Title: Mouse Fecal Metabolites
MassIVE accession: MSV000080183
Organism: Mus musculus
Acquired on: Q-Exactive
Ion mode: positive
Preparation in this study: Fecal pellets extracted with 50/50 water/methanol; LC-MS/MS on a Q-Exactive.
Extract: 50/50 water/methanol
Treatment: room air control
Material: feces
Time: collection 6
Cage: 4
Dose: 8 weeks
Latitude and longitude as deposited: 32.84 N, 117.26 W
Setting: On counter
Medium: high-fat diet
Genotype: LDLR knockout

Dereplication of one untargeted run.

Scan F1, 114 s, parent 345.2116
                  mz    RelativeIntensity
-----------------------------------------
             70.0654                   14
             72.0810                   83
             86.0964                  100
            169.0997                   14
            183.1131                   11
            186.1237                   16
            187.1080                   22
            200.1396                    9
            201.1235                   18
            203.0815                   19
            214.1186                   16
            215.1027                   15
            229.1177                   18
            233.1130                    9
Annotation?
Likely formula C15H28N4O5 ([M+H]+, ion C15H29N4O5+). (p = 0.98).
Peak formulas, by exact mass: 233.1130 = C9H17N2O5+ (C6H12N2 lost); 229.1177 = C10H17N2O4+ (C5H12N2O lost); 215.1027 = C9H15N2O4+ (C6H14N2O lost); 214.1186 = C9H16N3O3+ (C6H13NO2 lost); 201.1235 = C9H17N2O3+ (C6H12N2O2 lost); 200.1396 = C9H18N3O2+ (C6H11NO3 lost); 187.1080 = C8H15N2O3+ (C7H14N2O2 lost); 186.1237 = C8H16N3O2+ (C7H13NO3 lost); 183.1131 = C9H15N2O2+ (C6H14N2O3 lost); 86.0964 = C5H12N+; 72.0810 = C4H10N+; 70.0654 = C4H8N+

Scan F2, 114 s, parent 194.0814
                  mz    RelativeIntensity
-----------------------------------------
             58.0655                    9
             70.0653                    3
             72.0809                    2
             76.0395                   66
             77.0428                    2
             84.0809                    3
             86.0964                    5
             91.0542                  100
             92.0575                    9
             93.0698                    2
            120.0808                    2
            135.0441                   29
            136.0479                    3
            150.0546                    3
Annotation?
C10H11NO3, seen as [M+H]+; assigned to Phenylacetylglycine, O=C(O)CNC(=O)Cc1ccccc1. (p = 0.92).
Structure candidates for C10H11NO3 [M+H]+, most likely first: Phenylacetylglycine, O=C(O)CNC(=O)Cc1ccccc1, p=92%; something else, p=8%
Peak formulas, by exact mass: 135.0441 = C8H7O2+ (C2H5NO lost); 91.0542 = C7H7+ benzyl/tropylium; 76.0395 = C2H6NO2+ (C8H6O lost); 58.0655 = C3H8N+ (C7H4O3 lost)

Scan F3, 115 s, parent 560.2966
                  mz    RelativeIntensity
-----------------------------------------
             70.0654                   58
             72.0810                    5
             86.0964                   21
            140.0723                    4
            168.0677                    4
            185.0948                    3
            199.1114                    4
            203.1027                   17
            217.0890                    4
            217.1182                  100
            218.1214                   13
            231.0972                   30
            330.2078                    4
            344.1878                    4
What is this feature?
Likely formula C24H41N5O10 ([M+H]+, ion C24H42N5O10+). (p = 0.98).
Structure candidates for C24H41N5O10 [M+H]+, most likely first: CCC(C)C(NC(=O)C(CCC(=O)O)NC(=O)C(N)C(C)O)C(=O)N1CCCC1C(=O)NC(C(=O)O)C(C)O (in silico), p=20%; something else, p=80%
Peak formulas, by exact mass: 330.2078 = C20H28NO3+; 231.0972 = C9H15N2O5+; 217.1182 = C9H17N2O4+; 203.1027 = C8H15N2O4+; 86.0964 = C5H12N+; 72.0810 = C4H10N+; 70.0654 = C4H8N+

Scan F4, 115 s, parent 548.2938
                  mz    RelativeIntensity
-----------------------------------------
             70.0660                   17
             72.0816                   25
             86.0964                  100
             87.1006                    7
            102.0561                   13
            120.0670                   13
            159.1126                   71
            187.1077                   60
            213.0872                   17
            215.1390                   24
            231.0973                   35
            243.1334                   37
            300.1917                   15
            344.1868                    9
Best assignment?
Likely formula C23H41N5O10 ([M+H]+, ion C23H42N5O10+). Class: Carboxylic acids and derivatives. (p = 0.93).
Structure candidates for C23H41N5O10 [M+H]+, most likely first: CC(C)CC(NC(=O)C(NC(=O)C(N)CO)C(C)C)C(=O)NC(CCC(=O)O)C(=O)NC(C(=O)O)C(C)O (in silico), p=14%; something else, p=86%
Peak formulas, by exact mass: 344.1868 = C20H26NO4+; 300.1917 = C14H26N3O4+; 243.1334 = C11H19N2O4+; 231.0973 = C9H15N2O5+; 215.1390 = C10H19N2O3+; 213.0872 = C9H13N2O4+; 187.1077 = C8H15N2O3+; 159.1126 = C7H15N2O2+; 86.0964 = C5H12N+; 72.0816 = C4H10N+; 70.0660 = C4H8N+

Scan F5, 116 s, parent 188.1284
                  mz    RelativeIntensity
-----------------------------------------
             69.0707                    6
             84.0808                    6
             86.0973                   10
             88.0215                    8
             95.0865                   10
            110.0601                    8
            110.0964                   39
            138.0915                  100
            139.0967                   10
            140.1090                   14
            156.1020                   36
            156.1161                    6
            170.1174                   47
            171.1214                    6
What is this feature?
Likely formula C9H17NO3 ([M+H]+, ion C9H18NO3+). (p = 0.97).
Peak formulas, by exact mass: 170.1174 = C9H16NO2+ (H2O lost); 156.1020 = C8H14NO2+ (CH4O lost); 138.0915 = C8H12NO+ (CH6O2 lost); 110.0964 = C7H12N+ (C2H6O3 lost); 110.0601 = C6H8NO+ (C3H10O2 lost); 95.0865 = C7H11+ (C2H7NO3 lost); 86.0973 = C5H12N+ (C4H6O3 lost); 84.0808 = C5H10N+ (C4H8O3 lost); 69.0707 = C5H9+ (C4H9NO3 lost)

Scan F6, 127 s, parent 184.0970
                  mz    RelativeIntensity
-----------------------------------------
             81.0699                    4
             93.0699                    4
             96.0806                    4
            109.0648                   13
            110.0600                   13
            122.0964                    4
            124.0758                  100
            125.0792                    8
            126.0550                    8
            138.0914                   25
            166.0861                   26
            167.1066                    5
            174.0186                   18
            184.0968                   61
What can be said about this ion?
Likely formula C9H13NO3 ([M+H]+, ion C9H14NO3+). (p = 0.88).
Structure candidates for C9H13NO3 [M+H]+, most likely first: CC1(C)OC(=O)C2C(=O)NCCC21, p=7%; O=C(O)CC12CCCN1C(=O)CC2 (in silico), p=4%; something else, p=89%
Peak formulas, by exact mass: 184.0968 = C9H14NO3+ precursor; 166.0861 = C9H12NO2+ (H2O lost); 138.0914 = C8H12NO+ (CH2O2 lost); 126.0550 = C6H8NO2+ (C3H6O lost); 124.0758 = C7H10NO+ (C2H4O2 lost); 122.0964 = C8H12N+ (CH2O3 lost); 110.0600 = C6H8NO+ (C3H6O2 lost); 109.0648 = C7H9O+ (C2H5NO2 lost); 93.0699 = C7H9+ (C2H5NO3 lost)

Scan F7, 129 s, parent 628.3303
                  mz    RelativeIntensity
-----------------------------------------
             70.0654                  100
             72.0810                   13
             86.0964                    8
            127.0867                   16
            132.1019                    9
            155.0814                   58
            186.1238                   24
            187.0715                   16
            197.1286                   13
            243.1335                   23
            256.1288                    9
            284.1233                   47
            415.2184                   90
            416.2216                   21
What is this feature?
Likely formula C27H45N7O10 ([M+H]+, ion C27H46N7O10+). Class: Carboxylic acids and derivatives. (p = 0.93).
Peak formulas, by exact mass: 415.2184 = C18H31N4O7+; 284.1233 = C12H18N3O5+; 256.1288 = C11H18N3O4+; 243.1335 = C11H19N2O4+; 197.1286 = C10H17N2O2+; 187.0715 = C7H11N2O4+; 186.1238 = C8H16N3O2+; 155.0814 = C7H11N2O2+; 132.1019 = C6H14NO2+; 127.0867 = C6H11N2O+; 86.0964 = C5H12N+; 72.0810 = C4H10N+; 70.0654 = C4H8N+

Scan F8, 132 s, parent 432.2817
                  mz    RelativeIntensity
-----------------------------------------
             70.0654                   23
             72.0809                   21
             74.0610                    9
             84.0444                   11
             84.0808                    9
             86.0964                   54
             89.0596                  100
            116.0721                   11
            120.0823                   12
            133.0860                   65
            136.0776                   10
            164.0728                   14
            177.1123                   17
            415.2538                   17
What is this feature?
Ion formula C18H42NO10+; adduct and structure open. Class: Organooxygen compounds. (p = 1.00).
Peak formulas, by exact mass: 415.2538 = C18H39O10+ (NH3 lost); 177.1123 = C8H17O4+; 133.0860 = C6H13O3+; 89.0596 = C4H9O2+

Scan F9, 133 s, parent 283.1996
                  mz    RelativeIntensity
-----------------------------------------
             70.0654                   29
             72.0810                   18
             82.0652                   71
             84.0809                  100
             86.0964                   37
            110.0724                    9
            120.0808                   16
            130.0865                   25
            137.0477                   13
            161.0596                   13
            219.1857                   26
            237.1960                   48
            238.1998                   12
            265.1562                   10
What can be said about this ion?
Ion formula C15H27N2O3+; adduct and structure open. Class: Carboxylic acids and derivatives. (p = 0.99).
Peak formulas, by exact mass: 237.1960 = C14H25N2O+ (CH2O2 lost); 219.1857 = C14H23N2+ (CH2O2 + H2O lost); 137.0477 = C7H7NO2+•; 130.0865 = C6H12NO2+ (C9H15NO lost); 120.0808 = C8H10N+ (C7H17NO3 lost); 86.0964 = C5H12N+ (C10H15NO3 lost); 84.0809 = C5H10N+ (C10H17NO3 lost); 82.0652 = C5H8N+; 72.0810 = C4H10N+; 70.0654 = C4H8N+

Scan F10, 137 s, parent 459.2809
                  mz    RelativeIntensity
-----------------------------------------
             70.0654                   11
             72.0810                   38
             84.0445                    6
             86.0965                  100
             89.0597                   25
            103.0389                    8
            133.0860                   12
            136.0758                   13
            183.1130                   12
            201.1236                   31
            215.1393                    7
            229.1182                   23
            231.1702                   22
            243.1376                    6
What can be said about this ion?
Likely formula C21H38N4O7 ([M+H]+, ion C21H39N4O7+). Class: Polypeptides. (p = 1.00).
Structure candidates for C21H38N4O7 [M+H]+, most likely first: CC(C)CC(NC(=O)C(NC(=O)C(N)CCC(=O)O)C(C)C)C(=O)NC(C(=O)O)C(C)C (in silico), p=16%; something else, p=84%
Peak formulas, by exact mass: 243.1376 = C16H19O2+; 231.1702 = C11H23N2O3+; 229.1182 = C10H17N2O4+; 215.1393 = C10H19N2O3+; 201.1236 = C9H17N2O3+; 183.1130 = C9H15N2O2+; 136.0758 = C8H10NO+; 133.0860 = C6H13O3+; 103.0389 = C4H7O3+; 89.0597 = C4H9O2+; 86.0965 = C5H12N+; 84.0445 = C4H6NO+; 72.0810 = C4H10N+; 70.0654 = C4H8N+

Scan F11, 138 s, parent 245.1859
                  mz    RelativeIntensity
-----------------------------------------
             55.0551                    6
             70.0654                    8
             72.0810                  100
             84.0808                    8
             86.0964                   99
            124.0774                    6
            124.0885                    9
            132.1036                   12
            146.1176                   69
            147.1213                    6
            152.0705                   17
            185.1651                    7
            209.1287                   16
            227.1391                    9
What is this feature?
Likely formula C12H24N2O3 ([M+H]+, ion C12H25N2O3+). Class: Carboxylic acids and derivatives. (p = 0.97).
Peak formulas, by exact mass: 185.1651 = C10H21N2O+ (C2H4O2 lost); 146.1176 = C7H16NO2+ (C5H9NO lost); 86.0964 = C5H12N+ (C7H13NO3 lost); 84.0808 = C5H10N+ (C7H15NO3 lost); 72.0810 = C4H10N+ (C8H15NO3 lost); 70.0654 = C4H8N+ (C8H17NO3 lost); 55.0551 = C4H7+ (C8H18N2O3 lost)

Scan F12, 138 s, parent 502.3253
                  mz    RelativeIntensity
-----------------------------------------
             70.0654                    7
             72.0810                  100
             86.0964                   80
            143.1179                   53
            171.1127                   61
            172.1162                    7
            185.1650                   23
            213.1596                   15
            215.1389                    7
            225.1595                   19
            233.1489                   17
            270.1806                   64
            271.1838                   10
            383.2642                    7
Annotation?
Likely formula C23H43N5O7 ([M+H]+, ion C23H44N5O7+). Class: Carboxylic acids and derivatives. (p = 0.99).
Peak formulas, by exact mass: 383.2642 = C19H35N4O4+ (C4H9NO3 lost); 270.1806 = C13H24N3O3+; 233.1489 = C10H21N2O4+; 225.1595 = C12H21N2O2+; 215.1389 = C10H19N2O3+; 213.1596 = C11H21N2O2+; 185.1650 = C10H21N2O+; 171.1127 = C8H15N2O2+; 143.1179 = C7H15N2O+; 86.0964 = C5H12N+; 72.0810 = C4H10N+; 70.0654 = C4H8N+

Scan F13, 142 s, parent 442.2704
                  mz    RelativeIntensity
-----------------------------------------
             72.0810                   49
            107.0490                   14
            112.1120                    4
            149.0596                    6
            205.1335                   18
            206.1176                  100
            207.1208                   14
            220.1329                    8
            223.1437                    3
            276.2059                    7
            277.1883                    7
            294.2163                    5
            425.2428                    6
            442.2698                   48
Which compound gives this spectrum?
Likely formula C25H35N3O4 ([M+H]+, ion C25H36N3O4+). (p = 0.96).
Structure candidates for C25H35N3O4 [M+H]+, most likely first: NCCCCN(CCCNC(=O)CCc1ccc(O)cc1)C(=O)CCc1ccc(O)cc1 (in silico), p=17%; O=C(CCc1ccc(O)cc1)NCCCCNCCCNC(=O)CCc1ccc(O)cc1 (in silico), p=3%; something else, p=80%
Peak formulas, by exact mass: 442.2698 = C25H36N3O4+ precursor; 425.2428 = C25H33N2O4+ (NH3 lost); 294.2163 = C16H28N3O2+ (C9H8O2 lost); 276.2059 = C16H26N3O+ (C9H10O3 lost); 220.1329 = C13H18NO2+; 206.1176 = C12H16NO2+; 205.1335 = C12H17N2O+; 149.0596 = C9H9O2+; 107.0490 = C7H7O+; 72.0810 = C4H10N+

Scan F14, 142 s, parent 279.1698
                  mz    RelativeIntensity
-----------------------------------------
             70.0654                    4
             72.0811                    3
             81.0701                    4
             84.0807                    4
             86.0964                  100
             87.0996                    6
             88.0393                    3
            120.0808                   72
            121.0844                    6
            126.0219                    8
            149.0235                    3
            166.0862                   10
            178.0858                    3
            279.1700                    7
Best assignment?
C15H22N2O3, seen as [M+H]+. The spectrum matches H-Leu-Phe-OH, CC(C)CC(N)C(=O)NC(Cc1ccccc1)C(=O)O (MSI level 2). No standard was run, so an isomer is possible. Class: Organic acids and derivatives > Carboxylic acids and derivatives.
Peak formulas, by exact mass: 279.1700 = C15H23N2O3+ precursor; 166.0862 = C9H12NO2+ (C6H11NO lost); 149.0235 = C8H5O3+ (C7H18N2 lost); 120.0808 = C8H10N+ (C7H13NO3 lost); 88.0393 = C3H6NO2+ (C12H17NO lost); 86.0964 = C5H12N+ (C10H11NO3 lost); 84.0807 = C5H10N+ (C10H13NO3 lost); 81.0701 = C6H9+ (C9H14N2O3 lost); 72.0811 = C4H10N+; 70.0654 = C4H8N+

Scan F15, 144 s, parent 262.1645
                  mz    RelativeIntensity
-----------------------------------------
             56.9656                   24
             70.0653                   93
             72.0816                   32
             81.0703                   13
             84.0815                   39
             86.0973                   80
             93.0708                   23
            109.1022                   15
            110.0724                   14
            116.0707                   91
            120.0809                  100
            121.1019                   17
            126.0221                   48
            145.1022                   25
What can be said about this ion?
Ion formula C12H24NO5+; adduct and structure open. (p = 0.96).
Peak formulas, by exact mass: 121.1019 = C9H13+ (C3H11NO5 lost); 120.0809 = C8H10N+ (C4H14O5 lost); 116.0707 = C5H10NO2+ (C7H14O3 lost); 109.1022 = C8H13+ (C4H11NO5 lost); 93.0708 = C7H9+ (C5H15NO5 lost); 86.0973 = C5H12N+ (C7H12O5 lost); 84.0815 = C5H10N+ (C7H14O5 lost); 81.0703 = C6H9+ (C6H15NO5 lost); 72.0816 = C4H10N+ (C8H14O5 lost); 70.0653 = C4H8N+ (C8H16O5 lost)

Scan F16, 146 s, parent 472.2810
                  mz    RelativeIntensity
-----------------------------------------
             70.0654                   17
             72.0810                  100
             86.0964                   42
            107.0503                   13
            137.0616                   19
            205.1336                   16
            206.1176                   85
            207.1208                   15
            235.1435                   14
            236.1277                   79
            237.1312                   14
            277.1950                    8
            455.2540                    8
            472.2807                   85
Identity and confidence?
Likely formula C26H37N3O5 ([M+H]+, ion C26H38N3O5+). (p = 0.93).
Structure candidates for C26H37N3O5 [M+H]+, most likely first: COc1cc(CCC(=O)NCCCN(CCCCN)C(=O)CCc2ccc(O)cc2)ccc1O (in silico), p=12%; COc1cc(CCC(=O)N(CCCCN)CCCNC(=O)CCc2ccc(O)cc2)ccc1O (in silico), p=5%; something else, p=83%
Peak formulas, by exact mass: 472.2807 = C26H38N3O5+ precursor; 455.2540 = C26H35N2O5+ (NH3 lost); 277.1950 = C21H25+ (C5H13N3O5 lost); 236.1277 = C13H18NO3+; 235.1435 = C13H19N2O2+; 206.1176 = C12H16NO2+; 205.1336 = C12H17N2O+; 86.0964 = C5H12N+; 72.0810 = C4H10N+; 70.0654 = C4H8N+

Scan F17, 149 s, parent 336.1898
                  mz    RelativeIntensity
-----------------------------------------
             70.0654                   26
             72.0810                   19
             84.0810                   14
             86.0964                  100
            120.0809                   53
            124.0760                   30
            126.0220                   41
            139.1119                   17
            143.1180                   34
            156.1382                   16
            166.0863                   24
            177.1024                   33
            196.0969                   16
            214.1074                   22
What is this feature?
Likely formula C17H25N3O4 ([M+H]+, ion C17H26N3O4+). (p = 0.91).
Structure candidates for C17H25N3O4 [M+H]+, most likely first: Gly-Leu-Phe, CC(C)CC(NC(=O)CN)C(=O)NC(Cc1ccccc1)C(=O)O, p=11%; Gly-Ile-Phe, CCC(C)C(NC(=O)CN)C(=O)NC(Cc1ccccc1)C(=O)O, p=4%; something else, p=85%
Peak formulas, by exact mass: 214.1074 = C10H16NO4+ (C7H10N2 lost); 196.0969 = C10H14NO3+ (C7H12N2O lost); 177.1024 = C10H13N2O+ (C7H13NO3 lost); 166.0863 = C9H12NO2+ (C8H14N2O2 lost); 156.1382 = C9H18NO+ (C8H8N2O3 lost); 143.1180 = C7H15N2O+ (C10H11NO3 lost); 139.1119 = C9H15O+ (C8H11N3O3 lost); 124.0760 = C7H10NO+; 120.0809 = C8H10N+; 86.0964 = C5H12N+; 84.0810 = C5H10N+; 72.0810 = C4H10N+; 70.0654 = C4H8N+

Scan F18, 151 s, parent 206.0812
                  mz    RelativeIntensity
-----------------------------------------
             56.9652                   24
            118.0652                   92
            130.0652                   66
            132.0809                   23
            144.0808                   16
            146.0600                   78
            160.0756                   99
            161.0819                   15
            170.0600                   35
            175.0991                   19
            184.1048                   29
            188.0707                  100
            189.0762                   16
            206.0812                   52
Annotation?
Tentative: Indolelactic acid (C11H11NO3, [M+H]+), O=C(O)C(O)Cc1c[nH]c2ccccc12, or a close isomer.
Peak formulas, by exact mass: 206.0812 = C11H12NO3+ precursor; 188.0707 = C11H10NO2+ (H2O lost); 170.0600 = C11H8NO+ (2 H2O lost); 160.0756 = C10H10NO+ (CH2O2 lost); 146.0600 = C9H8NO+ (C2H4O2 lost); 144.0808 = C10H10N+ (CH2O3 lost); 132.0809 = C9H10N+ (C2H2O3 lost); 130.0652 = C9H8N+ (C2H4O3 lost); 118.0652 = C8H8N+ (C3H4O3 lost)

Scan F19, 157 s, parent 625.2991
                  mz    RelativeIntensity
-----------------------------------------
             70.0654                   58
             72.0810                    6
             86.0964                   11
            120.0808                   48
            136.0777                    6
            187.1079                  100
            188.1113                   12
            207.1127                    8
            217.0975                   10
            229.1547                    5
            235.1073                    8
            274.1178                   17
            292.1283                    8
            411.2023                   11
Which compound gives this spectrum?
Likely formula C31H40N6O8 ([M+H]+, ion C31H41N6O8+). Class: Polypeptides. (p = 0.99).
Structure candidates for C31H40N6O8 [M+H]+, most likely first: CC(NC(=O)C1CCCN1C(=O)C(Cc1ccccc1)NC(=O)CNC(=O)C(CO)NC(=O)C(N)Cc1ccccc1)C(=O)O (in silico), p=21%; something else, p=79%
Peak formulas, by exact mass: 292.1283 = C14H18N3O4+; 274.1178 = C14H16N3O3+; 235.1073 = C12H15N2O3+; 229.1547 = C11H21N2O3+; 217.0975 = C12H13N2O2+; 207.1127 = C11H15N2O2+; 187.1079 = C8H15N2O3+; 120.0808 = C8H10N+; 86.0964 = C5H12N+; 72.0810 = C4H10N+; 70.0654 = C4H8N+

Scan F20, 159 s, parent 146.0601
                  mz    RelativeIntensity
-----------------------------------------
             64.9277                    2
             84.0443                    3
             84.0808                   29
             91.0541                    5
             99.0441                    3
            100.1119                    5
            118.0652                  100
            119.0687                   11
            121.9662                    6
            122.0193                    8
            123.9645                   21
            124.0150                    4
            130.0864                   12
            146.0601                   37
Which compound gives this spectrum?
Ion formula C9H8NO+; adduct and structure open. (p = 1.00).
Peak formulas, by exact mass: 146.0601 = C9H8NO+ precursor; 118.0652 = C8H8N+ (CO lost); 91.0541 = C7H7+ (C2HNO lost)

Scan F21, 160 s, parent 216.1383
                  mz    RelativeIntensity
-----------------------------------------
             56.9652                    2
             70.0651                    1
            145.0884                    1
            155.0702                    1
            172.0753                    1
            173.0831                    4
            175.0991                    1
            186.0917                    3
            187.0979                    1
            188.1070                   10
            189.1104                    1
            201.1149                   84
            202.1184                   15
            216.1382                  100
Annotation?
Ion formula C14H18NO+; adduct and structure open. (p = 1.00).
Peak formulas, by exact mass: 216.1382 = C14H18NO+ precursor; 201.1149 = C13H15NO+•; 188.1070 = C12H14NO+ (C2H4 lost)

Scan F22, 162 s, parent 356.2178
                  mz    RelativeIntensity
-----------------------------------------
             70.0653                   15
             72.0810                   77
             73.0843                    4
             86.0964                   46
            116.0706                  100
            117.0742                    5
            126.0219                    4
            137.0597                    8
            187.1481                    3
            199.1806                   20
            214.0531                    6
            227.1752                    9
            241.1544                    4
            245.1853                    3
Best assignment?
Likely formula C17H29N3O5 ([M+H]+, ion C17H30N3O5+). Class: Carboxylic acids and derivatives. (p = 0.97).
Structure candidates for C17H29N3O5 [M+H]+, most likely first: CC(C)CC(NC=O)C(=O)NC(C(=O)N1CCCC1C(=O)O)C(C)C (in silico), p=6%; CCC(C)C(NC=O)C(=O)NC(C(=O)N1CCCC1C(=O)O)C(C)C (in silico), p=4%; something else, p=90%
Peak formulas, by exact mass: 227.1752 = C12H23N2O2+ (C5H7NO3 lost); 199.1806 = C11H23N2O+ (C6H7NO4 lost); 137.0597 = C8H9O2+; 116.0706 = C5H10NO2+; 86.0964 = C5H12N+; 72.0810 = C4H10N+; 70.0653 = C4H8N+

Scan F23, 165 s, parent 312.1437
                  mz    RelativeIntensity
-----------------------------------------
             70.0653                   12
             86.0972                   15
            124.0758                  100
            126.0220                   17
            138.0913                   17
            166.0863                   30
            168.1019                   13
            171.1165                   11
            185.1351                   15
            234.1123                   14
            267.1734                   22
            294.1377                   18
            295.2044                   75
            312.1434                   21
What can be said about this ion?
Ion formula C15H22NO6+; adduct and structure open. (p = 1.00).
Structure candidates for C15H21NO6 [M+H]+, most likely first: Domoic acid, CC(=CC=CC(C)C(=O)O)C1CNC(C(=O)O)C1CC(=O)O, p=13%; something else, p=87%
Peak formulas, by exact mass: 312.1434 = C15H22NO6+ precursor; 234.1123 = C13H16NO3+ (C2H6O3 lost); 171.1165 = C13H15+ (C2H7NO6 lost); 168.1019 = C9H14NO2+ (C6H8O4 lost); 166.0863 = C9H12NO2+ (C6H10O4 lost); 138.0913 = C8H12NO+ (C7H10O5 lost); 124.0758 = C7H10NO+ (C8H12O5 lost); 86.0972 = C5H12N+; 70.0653 = C4H8N+

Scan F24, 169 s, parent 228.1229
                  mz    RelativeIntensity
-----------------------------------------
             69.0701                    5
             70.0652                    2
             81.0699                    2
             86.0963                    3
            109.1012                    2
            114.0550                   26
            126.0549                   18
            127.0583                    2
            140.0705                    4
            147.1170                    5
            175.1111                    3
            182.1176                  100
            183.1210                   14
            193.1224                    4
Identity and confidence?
Likely formula C11H17NO4 ([M+H]+, ion C11H18NO4+). Class: Carboxylic acids and derivatives. (p = 0.98).
Structure candidates for C11H17NO4 [M+H]+, most likely first: 2-(2,6-dioxopiperidin-1-yl)-4-methylpentanoic acid, CC(C)CC(C(=O)O)N1C(=O)CCCC1=O, p=15%; 2-(2,6-dioxopiperidin-1-yl)-3-methylpentanoic acid, CCC(C)C(C(=O)O)N1C(=O)CCCC1=O, p=14%; 2-(2,6-dioxopiperidin-1-yl)hexanoic acid, CCCCC(C(=O)O)N1C(=O)CCCC1=O, p=8%; something else, p=63%
Peak formulas, by exact mass: 182.1176 = C10H16NO2+ (CH2O2 lost); 140.0705 = C7H10NO2+ (C4H8O2 lost); 126.0549 = C6H8NO2+ (C5H10O2 lost); 114.0550 = C5H8NO2+ (C6H10O2 lost); 69.0701 = C5H9+ (C6H9NO4 lost)

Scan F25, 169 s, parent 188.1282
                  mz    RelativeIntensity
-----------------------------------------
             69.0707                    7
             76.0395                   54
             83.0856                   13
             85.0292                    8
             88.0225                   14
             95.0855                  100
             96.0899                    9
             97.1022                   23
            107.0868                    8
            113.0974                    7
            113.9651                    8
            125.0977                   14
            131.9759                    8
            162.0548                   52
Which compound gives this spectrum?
Likely formula C9H17NO3 ([M+H]+, ion C9H18NO3+). Class: Carboxylic acids and derivatives. (p = 0.92).
Structure candidates for C9H17NO3 [M+H]+, most likely first: N-Heptanoylglycine, CCCCCCC(=O)NCC(=O)O, p=44%; 4-methylhexanoylglycine, CCC(C)CCC(=O)NCC(=O)O, p=14%; CC(C)CCCC(=O)NCC(=O)O (in silico), p=4%; something else, p=38%
Peak formulas, by exact mass: 97.1022 = C7H13+ (C2H5NO3 lost); 95.0855 = C7H11+ (C2H7NO3 lost); 85.0292 = C4H5O2+ (C5H13NO lost); 83.0856 = C6H11+ (C3H7NO3 lost); 76.0395 = C2H6NO2+ (C7H12O lost); 69.0707 = C5H9+ (C4H9NO3 lost)

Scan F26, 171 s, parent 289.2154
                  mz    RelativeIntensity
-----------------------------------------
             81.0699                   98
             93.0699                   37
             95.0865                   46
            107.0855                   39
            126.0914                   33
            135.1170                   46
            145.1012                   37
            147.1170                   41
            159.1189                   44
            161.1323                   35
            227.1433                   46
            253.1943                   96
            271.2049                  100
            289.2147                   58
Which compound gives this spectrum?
Ion formula C19H29O2+; adduct and structure open. Class: Steroids and steroid derivatives. (p = 1.00).
Structure candidates, most likely first: Dehydroepiandrosterone, CC12CCC3C(CC=C4CC(O)CCC43C)C1CCC2=O as [M+H]+, p=43%; CC12CCC3C(CCC4=CCC(O)CC43C)C1CCC2=O as [M+H]+, p=11%; beta-AET, CC12CCC(O)CC1=CC(O)C1C2CCC2(C)C(O)CCC12 as [M+H-H2O]+, p=6%; something else, p=40%
Peak formulas, by exact mass: 289.2147 = C19H29O2+ precursor; 271.2049 = C19H27O+ (H2O lost); 253.1943 = C19H25+ (2 H2O lost); 227.1433 = C16H19O+ (C3H10O lost); 161.1323 = C12H17+ (C7H12O2 lost); 147.1170 = C11H15+ (C8H14O2 lost); 145.1012 = C11H13+ (C8H16O2 lost); 135.1170 = C10H15+ (C9H14O2 lost); 107.0855 = C8H11+ (C11H18O2 lost); 95.0865 = C7H11+ (C12H18O2 lost); 93.0699 = C7H9+ (C12H20O2 lost); 81.0699 = C6H9+

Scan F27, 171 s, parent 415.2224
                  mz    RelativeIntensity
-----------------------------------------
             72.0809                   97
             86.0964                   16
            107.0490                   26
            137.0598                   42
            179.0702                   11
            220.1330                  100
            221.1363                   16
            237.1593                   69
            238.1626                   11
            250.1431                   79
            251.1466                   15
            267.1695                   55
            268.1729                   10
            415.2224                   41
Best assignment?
Likely formula C23H30N2O5 ([M+H]+, ion C23H31N2O5+). Class: Phenols. (p = 0.99).
Structure candidates for C23H30N2O5 [M+H]+, most likely first: COc1cc(CCC(=O)NCCCCNC(=O)CCc2ccc(O)cc2)ccc1O (in silico), p=21%; something else, p=79%
Peak formulas, by exact mass: 415.2224 = C23H31N2O5+ precursor; 267.1695 = C14H23N2O3+ (C9H8O2 lost); 250.1431 = C14H20NO3+ (C9H11NO2 lost); 237.1593 = C13H21N2O2+ (C10H10O3 lost); 220.1330 = C13H18NO2+ (C10H13NO3 lost); 179.0702 = C10H11O3+; 137.0598 = C8H9O2+; 107.0490 = C7H7O+; 86.0964 = C5H12N+; 72.0809 = C4H10N+

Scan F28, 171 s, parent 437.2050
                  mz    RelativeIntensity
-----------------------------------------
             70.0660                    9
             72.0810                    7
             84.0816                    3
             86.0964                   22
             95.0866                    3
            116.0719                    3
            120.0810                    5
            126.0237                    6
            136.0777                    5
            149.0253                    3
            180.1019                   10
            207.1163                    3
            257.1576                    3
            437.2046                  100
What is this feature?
Likely formula C23H30N2O5 ([M+Na]+, ion C23H30N2NaO5+). This ion alone may not settle the call. (p = 0.93).
Peak formulas, by exact mass: 437.2046 = C23H30N2NaO5+ precursor; 207.1163 = C16H15+; 180.1019 = C10H14NO2+; 120.0810 = C8H10N+; 86.0964 = C5H12N+; 84.0816 = C5H10N+; 72.0810 = C4H10N+; 70.0660 = C4H8N+

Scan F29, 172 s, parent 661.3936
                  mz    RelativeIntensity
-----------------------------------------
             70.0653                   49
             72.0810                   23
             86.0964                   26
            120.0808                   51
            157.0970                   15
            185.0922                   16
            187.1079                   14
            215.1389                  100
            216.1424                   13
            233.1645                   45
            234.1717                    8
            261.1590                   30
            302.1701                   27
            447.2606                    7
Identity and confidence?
Likely formula C33H52N6O8 ([M+H]+, ion C33H53N6O8+). Class: Polypeptides. (p = 0.99).
Structure candidates for C33H52N6O8 [M+H]+, most likely first: CC(C)CC(NC(=O)C(N)Cc1ccccc1)C(=O)NC(C(=O)NC(CO)C(=O)N1CCCC1C(=O)NC(C(=O)O)C(C)C)C(C)C (in silico), p=14%; something else, p=86%
Peak formulas, by exact mass: 447.2606 = C23H35N4O5+; 302.1701 = C13H24N3O5+; 261.1590 = C15H21N2O2+; 234.1717 = C12H20N5+; 233.1645 = C14H21N2O+; 215.1389 = C10H19N2O3+; 187.1079 = C8H15N2O3+; 185.0922 = C8H13N2O3+; 157.0970 = C7H13N2O2+; 120.0808 = C8H10N+; 86.0964 = C5H12N+; 72.0810 = C4H10N+; 70.0653 = C4H8N+

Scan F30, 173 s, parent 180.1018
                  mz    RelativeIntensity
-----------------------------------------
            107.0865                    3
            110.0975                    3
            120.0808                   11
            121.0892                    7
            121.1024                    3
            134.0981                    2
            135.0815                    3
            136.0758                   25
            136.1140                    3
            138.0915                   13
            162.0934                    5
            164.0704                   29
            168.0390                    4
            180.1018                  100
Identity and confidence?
Ion formula C10H14NO2+; adduct and structure open. (p = 0.99).
Peak formulas, by exact mass: 180.1018 = C10H14NO2+ precursor; 164.0704 = C9H10NO2+ (CH4 lost); 138.0915 = C8H12NO+ (C2H2O lost); 136.0758 = C8H10NO+ (C2H4O lost); 121.0892 = C8H11N+•; 120.0808 = C8H10N+ (C2H4O2 lost); 107.0865 = C8H11+ (C2H3NO2 lost)

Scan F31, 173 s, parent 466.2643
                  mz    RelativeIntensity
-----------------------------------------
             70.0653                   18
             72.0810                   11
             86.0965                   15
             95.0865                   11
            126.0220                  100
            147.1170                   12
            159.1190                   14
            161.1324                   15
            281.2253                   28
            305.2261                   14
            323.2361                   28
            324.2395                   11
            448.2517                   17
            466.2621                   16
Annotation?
Ion formula C25H40NO5S+; adduct and structure open. Class: Steroids and steroid derivatives. (p = 0.99).
Peak formulas, by exact mass: 466.2621 = C25H40NO5S+ precursor; 448.2517 = C25H38NO4S+ (H2O lost); 323.2361 = C23H31O+ (C2H9NO4S lost); 305.2261 = C23H29+ (C2H11NO5S lost); 281.2253 = C21H29+ (C4H11NO5S lost); 161.1324 = C12H17+; 147.1170 = C11H15+; 126.0220 = C2H8NO3S+; 95.0865 = C7H11+; 86.0965 = C5H12N+; 72.0810 = C4H10N+; 70.0653 = C4H8N+

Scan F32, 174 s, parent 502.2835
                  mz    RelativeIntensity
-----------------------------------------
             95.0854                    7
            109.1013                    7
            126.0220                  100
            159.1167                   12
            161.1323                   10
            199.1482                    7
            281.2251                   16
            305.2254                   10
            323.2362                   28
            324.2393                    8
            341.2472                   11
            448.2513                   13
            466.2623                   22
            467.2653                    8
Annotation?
Likely formula C25H43NO7S ([M+H]+, ion C25H44NO7S+). Class: Steroids and steroid derivatives. (p = 0.98).
Structure candidates for C25H43NO7S [M+H]+, most likely first: CC(CC(=O)NCCS(=O)(=O)O)C1CCC2C3C(O)C(O)C4CC(O)CCC4(C)C3CCC12C (in silico), p=13%; CC(CC(=O)NCCS(=O)(=O)O)C1CCC2C3C(O)CC4CC(O)CCC4(C)C3CC(O)C12C, p=6%; CC12CCC(O)CC1CC(O)C1C2CCC2(C)C(C(CO)CC(=O)NCCS(=O)(=O)O)CCC12 (in silico), p=3%; something else, p=78%
Peak formulas, by exact mass: 466.2623 = C25H40NO5S+ (2 H2O lost); 448.2513 = C25H38NO4S+ (3 H2O lost); 341.2472 = C23H33O2+ (C2H11NO5S lost); 323.2362 = C23H31O+ (C2H13NO6S lost); 305.2254 = C23H29+ (C2H15NO7S lost); 199.1482 = C15H19+; 161.1323 = C12H17+; 159.1167 = C12H15+; 126.0220 = C2H8NO3S+; 109.1013 = C8H13+; 95.0854 = C7H11+

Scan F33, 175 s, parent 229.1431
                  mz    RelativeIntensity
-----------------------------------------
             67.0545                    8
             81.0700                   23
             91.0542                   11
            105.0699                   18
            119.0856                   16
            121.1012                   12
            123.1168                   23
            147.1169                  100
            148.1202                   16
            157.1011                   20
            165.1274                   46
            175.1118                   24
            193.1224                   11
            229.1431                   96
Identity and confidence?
Ion formula C12H21O4+; adduct and structure open. (p = 1.00).
Peak formulas, by exact mass: 229.1431 = C12H21O4+ precursor; 193.1224 = C12H17O2+ (2 H2O lost); 175.1118 = C12H15O+ (3 H2O lost); 165.1274 = C11H17O+ (CH2O2 + H2O lost); 157.1011 = C12H13+ (H8O4 lost); 147.1169 = C11H15+ (CH6O4 lost); 123.1168 = C9H15+ (C3H6O4 lost); 121.1012 = C9H13+ (C3H8O4 lost); 119.0856 = C9H11+ (C3H10O4 lost); 105.0699 = C8H9+ (C4H12O4 lost); 91.0542 = C7H7+ (C5H14O4 lost); 81.0700 = C6H9+ (C6H12O4 lost); 67.0545 = C5H7+ (C7H14O4 lost)
